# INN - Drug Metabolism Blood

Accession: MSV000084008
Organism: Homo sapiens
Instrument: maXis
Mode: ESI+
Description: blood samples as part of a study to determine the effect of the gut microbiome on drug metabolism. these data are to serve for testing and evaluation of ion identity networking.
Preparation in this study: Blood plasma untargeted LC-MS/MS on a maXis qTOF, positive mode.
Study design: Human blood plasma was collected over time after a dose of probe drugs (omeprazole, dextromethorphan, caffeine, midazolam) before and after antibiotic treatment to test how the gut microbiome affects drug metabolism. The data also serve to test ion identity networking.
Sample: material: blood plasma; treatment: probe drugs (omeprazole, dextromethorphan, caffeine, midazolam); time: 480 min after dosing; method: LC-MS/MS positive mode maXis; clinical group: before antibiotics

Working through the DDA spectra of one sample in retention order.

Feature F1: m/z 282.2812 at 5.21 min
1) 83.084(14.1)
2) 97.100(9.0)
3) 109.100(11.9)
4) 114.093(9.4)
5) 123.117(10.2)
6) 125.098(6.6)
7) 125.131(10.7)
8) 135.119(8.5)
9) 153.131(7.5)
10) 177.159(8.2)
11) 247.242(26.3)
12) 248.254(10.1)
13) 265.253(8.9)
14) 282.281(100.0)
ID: Composition C18H36NO+; not identified further.
Peak assignments: 282.281 C18H36NO+ (precursor) | 265.253 C18H33O+ loss of NH3 | 247.242 C18H31+ loss of H2O + NH3 | 125.131 C9H17+ | 123.117 C9H15+ | 114.093 C6H12NO+ | 109.100 C8H13+ | 97.100 C7H13+ | 83.084 C6H11+

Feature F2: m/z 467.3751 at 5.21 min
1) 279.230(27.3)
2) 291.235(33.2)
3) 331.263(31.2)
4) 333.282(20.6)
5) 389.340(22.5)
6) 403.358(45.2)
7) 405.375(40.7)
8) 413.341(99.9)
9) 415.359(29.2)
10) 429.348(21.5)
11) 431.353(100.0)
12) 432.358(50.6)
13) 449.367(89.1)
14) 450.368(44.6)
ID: Tentative composition C28H51O5+.
Peak assignments: 449.367 C28H49O4+ loss of H2O | 431.353 C28H47O3+ loss of 2 H2O | 413.341 C28H45O2+ loss of 3 H2O | 405.375 C27H49O2+ loss of CH2O3 | 403.358 C27H47O2+ loss of CH2O2 + H2O | 389.340 C26H45O2+ loss of C2H6O3 | 333.282 C22H37O2+ | 291.235 C19H31O2+ | 279.230 C18H31O2+

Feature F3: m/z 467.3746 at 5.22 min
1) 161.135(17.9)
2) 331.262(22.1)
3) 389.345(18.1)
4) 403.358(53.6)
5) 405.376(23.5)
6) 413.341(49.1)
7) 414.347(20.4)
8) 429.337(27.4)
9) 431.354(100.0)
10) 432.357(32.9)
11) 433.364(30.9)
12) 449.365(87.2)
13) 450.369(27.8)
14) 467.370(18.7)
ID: Tentative composition C28H51O5+.
Peak assignments: 467.370 C28H51O5+ (precursor) | 449.365 C28H49O4+ loss of H2O | 431.354 C28H47O3+ loss of 2 H2O | 413.341 C28H45O2+ loss of 3 H2O | 405.376 C27H49O2+ loss of CH2O3 | 403.358 C27H47O2+ loss of CH2O2 + H2O | 389.345 C26H45O2+ loss of C2H6O3

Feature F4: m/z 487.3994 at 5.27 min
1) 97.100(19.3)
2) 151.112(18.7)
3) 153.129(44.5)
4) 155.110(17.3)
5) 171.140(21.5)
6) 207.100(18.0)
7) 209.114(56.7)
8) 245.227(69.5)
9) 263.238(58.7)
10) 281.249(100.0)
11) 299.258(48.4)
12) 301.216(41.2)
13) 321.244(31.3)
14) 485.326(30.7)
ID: C28H55O6+; most likely C28H54O6 as [M+H]+. No structure assigned.
Peak assignments: 299.258 C18H35O3+ | 281.249 C18H33O2+ | 263.238 C18H31O+ | 245.227 C18H29+ | 207.100 C12H15O3+ | 171.140 C10H19O2+ | 151.112 C10H15O+ | 97.100 C7H13+

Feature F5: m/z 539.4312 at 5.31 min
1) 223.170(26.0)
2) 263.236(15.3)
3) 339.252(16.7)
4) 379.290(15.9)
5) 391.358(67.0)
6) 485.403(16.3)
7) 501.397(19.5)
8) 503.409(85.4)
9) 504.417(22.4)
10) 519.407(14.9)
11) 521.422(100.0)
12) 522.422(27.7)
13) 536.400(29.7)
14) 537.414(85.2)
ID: C32H59O6+; most likely C32H58O6 as [M+H]+. No structure assigned.
Peak assignments: 521.422 C32H57O5+ loss of H2O | 503.409 C32H55O4+ loss of 2 H2O | 485.403 C32H53O3+ loss of 3 H2O | 391.358 C26H47O2+ | 339.252 C20H35O4+ | 263.236 C18H31O+ | 223.170 C14H23O2+
